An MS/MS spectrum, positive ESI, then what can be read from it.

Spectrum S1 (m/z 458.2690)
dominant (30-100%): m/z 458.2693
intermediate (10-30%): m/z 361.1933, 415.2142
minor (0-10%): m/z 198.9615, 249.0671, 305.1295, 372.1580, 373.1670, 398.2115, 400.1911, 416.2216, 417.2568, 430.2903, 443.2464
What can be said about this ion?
Not annotated. Elutes at 7.3 min.

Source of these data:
Source: Homo sapiens
Acquired on: Q Exactive
Preparation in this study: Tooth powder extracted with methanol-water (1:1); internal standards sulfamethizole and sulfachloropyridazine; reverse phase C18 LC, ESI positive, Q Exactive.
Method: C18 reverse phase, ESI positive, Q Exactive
Material: tooth powder
Extract: methanol-water (1:1)
Clinical group: no disease reported
Project: phase2 1000 teeth
